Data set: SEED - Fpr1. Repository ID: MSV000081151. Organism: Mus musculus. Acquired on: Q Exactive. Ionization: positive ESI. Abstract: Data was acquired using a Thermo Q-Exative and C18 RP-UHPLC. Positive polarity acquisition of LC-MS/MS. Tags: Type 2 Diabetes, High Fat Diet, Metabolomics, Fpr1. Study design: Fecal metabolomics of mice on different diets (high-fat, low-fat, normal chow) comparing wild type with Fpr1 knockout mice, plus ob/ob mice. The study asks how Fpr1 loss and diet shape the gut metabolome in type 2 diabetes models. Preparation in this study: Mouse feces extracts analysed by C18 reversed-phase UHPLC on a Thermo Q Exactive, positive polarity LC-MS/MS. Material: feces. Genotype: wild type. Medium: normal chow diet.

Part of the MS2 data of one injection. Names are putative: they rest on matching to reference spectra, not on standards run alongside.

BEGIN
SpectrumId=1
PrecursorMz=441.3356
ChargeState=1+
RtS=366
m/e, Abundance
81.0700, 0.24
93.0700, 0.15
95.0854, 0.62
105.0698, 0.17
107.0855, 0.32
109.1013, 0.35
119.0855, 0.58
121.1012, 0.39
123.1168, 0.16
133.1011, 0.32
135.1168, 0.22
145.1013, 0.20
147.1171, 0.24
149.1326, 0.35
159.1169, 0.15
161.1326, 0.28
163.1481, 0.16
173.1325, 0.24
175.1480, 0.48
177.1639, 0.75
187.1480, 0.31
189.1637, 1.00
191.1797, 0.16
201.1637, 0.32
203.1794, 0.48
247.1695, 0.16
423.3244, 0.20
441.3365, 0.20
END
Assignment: Main product ions: 189.1637 C14H21+, 177.1639 C13H21+, 119.0855 C9H11+, 95.0854 C7H11+. Composition C29H45O3+; not identified further. Class: Prenol lipids. (p = 1.00)

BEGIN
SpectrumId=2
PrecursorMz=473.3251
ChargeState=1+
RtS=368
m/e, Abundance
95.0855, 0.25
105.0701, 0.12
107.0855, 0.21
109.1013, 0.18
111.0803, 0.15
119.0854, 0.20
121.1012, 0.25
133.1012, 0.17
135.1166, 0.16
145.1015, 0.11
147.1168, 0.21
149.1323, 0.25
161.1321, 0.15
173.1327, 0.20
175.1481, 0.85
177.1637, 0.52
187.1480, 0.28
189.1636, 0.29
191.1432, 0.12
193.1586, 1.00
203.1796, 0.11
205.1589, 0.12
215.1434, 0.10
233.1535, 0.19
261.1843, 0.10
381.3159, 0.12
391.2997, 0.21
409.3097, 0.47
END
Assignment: Main product ions: 409.3097 C28H41O2+, 193.1586 C13H21O+, 177.1637 C13H21+, 175.1481 C13H19+. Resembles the [M+H]+ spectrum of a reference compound (C=C(C)C1CCC2(C(=O)O)CCC3(C)C(CCC4C5(C)CCC(=O)C(C)(C)C5C(O)CC43C)C12, m/z 471.3469); the precursor differs by +O -CH2. Ion C29H45O5+, neutral C29H44O5. The formula is firmer than the structure.

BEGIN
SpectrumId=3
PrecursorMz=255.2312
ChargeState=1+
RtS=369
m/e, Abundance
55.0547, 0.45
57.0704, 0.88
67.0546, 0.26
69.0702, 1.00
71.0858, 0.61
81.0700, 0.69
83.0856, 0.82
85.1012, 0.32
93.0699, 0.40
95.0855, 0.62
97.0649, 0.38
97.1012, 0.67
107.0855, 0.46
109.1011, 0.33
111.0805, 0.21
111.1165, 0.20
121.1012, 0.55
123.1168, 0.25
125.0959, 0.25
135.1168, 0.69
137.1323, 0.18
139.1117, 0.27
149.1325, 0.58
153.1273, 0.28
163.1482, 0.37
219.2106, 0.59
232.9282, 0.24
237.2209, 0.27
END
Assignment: Main product ions: 69.0702 C5H9+, 57.0704 C4H9+. Composition C16H31O2+; not identified further. Class: Fatty Acyls. (p = 1.00)

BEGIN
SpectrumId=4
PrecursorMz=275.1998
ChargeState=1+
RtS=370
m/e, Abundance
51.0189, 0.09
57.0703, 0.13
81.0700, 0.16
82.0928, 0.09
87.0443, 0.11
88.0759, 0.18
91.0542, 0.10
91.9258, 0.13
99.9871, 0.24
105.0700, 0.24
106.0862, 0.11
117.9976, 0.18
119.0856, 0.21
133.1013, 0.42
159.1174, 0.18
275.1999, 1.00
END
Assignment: Fragment formulas: 159.1174 C12H15+, 133.1013 C10H13+, 119.0856 C9H11+, 105.0700 C8H9+, 81.0700 C6H9+, 57.0703 C4H9+. Composition C18H27O2+; not identified further. (p = 0.95)

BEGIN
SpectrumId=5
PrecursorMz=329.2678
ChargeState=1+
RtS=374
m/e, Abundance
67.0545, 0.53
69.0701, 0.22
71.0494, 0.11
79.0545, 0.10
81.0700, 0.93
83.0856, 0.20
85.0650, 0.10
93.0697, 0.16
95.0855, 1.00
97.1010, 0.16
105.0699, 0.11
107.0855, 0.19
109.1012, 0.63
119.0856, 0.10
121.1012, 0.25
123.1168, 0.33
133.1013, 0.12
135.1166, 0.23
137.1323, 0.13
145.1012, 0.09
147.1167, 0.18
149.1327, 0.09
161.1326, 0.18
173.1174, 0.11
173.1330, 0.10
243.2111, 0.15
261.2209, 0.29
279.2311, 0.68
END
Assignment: Fragment formulas: 279.2311 C18H31O2+, 123.1168 C9H15+, 109.1012 C8H13+, 95.0855 C7H11+, 81.0700 C6H9+, 67.0545 C5H7+. C19H37O4+; most likely C19H36O4 as [M+H]+. No structure assigned. (p = 0.86)

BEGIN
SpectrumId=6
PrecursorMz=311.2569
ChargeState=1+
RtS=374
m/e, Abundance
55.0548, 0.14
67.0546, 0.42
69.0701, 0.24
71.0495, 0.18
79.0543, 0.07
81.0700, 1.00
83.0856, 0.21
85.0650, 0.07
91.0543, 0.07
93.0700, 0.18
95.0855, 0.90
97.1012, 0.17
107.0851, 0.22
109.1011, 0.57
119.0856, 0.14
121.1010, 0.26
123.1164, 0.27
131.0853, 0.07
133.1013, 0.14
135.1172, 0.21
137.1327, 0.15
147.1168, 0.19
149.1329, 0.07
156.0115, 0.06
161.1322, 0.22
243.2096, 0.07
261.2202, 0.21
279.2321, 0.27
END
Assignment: Fragment formulas: 109.1011 C8H13+, 95.0855 C7H11+, 81.0700 C6H9+, 67.0546 C5H7+. Composition C19H35O3+; not identified further. Class: Fatty Acyls. (p = 1.00)

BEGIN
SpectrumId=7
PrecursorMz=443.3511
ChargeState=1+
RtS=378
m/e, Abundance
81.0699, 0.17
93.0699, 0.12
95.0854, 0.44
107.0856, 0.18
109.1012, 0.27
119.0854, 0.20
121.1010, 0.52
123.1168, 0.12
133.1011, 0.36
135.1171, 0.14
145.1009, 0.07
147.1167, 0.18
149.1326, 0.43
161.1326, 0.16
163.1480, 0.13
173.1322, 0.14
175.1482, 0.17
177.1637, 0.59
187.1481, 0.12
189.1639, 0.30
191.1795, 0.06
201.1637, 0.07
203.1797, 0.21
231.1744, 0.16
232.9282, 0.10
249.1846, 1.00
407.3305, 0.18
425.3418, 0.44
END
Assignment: Main product ions: 249.1846 C16H25O2+, 177.1637 C13H21+. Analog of Soyaspongenol C (CC1(C)C=CC2(C)CCC3(C)C(=CCC4C5(C)CCC(O)C(C)(CO)C5CCC43C)C2C1); mass difference +1.9793, +O -CH2. Formula C29H46O3, [M+H]+. The link is tentative.

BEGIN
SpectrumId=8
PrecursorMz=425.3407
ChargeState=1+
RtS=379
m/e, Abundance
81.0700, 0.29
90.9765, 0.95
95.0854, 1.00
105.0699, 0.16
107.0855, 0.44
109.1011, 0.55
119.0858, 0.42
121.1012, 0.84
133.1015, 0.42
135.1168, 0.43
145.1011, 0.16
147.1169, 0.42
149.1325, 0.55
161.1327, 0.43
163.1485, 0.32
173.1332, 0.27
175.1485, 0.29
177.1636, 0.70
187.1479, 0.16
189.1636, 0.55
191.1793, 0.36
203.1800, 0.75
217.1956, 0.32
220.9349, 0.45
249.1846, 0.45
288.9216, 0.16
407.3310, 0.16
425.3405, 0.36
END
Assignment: Fragments: 203.1800 C15H23+, 189.1636 C14H21+, 177.1636 C13H21+, 149.1325 C11H17+, 121.1012 C9H13+, 95.0854 C7H11+. Composition C29H45O2+; not identified further. (p = 1.00)

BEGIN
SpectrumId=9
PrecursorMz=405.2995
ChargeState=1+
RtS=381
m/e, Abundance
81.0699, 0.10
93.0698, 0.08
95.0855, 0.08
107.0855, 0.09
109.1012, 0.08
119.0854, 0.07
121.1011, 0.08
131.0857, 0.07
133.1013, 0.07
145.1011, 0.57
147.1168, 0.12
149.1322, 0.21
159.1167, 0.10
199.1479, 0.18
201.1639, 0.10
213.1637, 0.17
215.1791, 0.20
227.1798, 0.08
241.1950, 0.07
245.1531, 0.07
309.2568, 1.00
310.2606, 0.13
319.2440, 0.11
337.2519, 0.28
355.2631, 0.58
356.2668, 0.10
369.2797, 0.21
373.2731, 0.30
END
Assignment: Losses: CH4O (methanol) to 373.2731. [M+H]+, C25H40O4, C12CCC(C(C)CCC(=O)OC)C1(C)C(=O)CC1C2CCC2CC(O)CCC21C, methyl (3alpha)-3-hydroxy-12-oxocholan-24-oate [level 2] No standard was run, so an isomer is possible. Compound class: Lipids and lipid-like molecules / Steroids and steroid derivatives.

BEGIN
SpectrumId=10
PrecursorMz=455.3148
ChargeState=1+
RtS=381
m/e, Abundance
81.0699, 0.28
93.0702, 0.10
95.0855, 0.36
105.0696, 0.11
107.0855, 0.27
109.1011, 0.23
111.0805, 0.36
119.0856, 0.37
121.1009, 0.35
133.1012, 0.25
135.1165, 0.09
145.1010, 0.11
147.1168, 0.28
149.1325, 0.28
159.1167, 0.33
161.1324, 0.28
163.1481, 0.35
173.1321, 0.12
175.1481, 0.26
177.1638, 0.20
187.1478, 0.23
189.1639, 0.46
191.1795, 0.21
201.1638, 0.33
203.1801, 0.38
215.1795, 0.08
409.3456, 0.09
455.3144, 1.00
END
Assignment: Assigned ions: 203.1801 C15H23+, 189.1639 C14H21+, 119.0856 C9H11+. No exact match. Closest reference: Asiatic Acid, CC1CCC2(C(=O)O)CCC3(C)C(=CCC4C5(C)CC(O)C(O)C(C)(CO)C5CCC43C)C2C1C ([M+H-H2O]+ 471.3469), shifted by -16.0313 (-CH4). Ion formula C29H43O4+. Treat the relationship as a lead only.

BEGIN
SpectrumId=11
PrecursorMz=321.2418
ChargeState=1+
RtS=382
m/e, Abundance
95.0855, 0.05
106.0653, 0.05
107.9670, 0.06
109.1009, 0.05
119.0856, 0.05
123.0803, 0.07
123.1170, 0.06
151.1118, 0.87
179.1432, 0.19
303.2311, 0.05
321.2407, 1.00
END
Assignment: Fragments: 179.1432 C12H19O+, 151.1118 C10H15O+, 123.0803 C8H11O+. Composition C20H33O3+; not identified further. (p = 0.99)

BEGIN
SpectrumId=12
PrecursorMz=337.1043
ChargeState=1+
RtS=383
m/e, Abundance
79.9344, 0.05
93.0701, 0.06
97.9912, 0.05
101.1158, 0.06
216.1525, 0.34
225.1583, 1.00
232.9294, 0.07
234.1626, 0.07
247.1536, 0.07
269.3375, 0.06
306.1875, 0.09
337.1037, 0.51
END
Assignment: Not annotated.
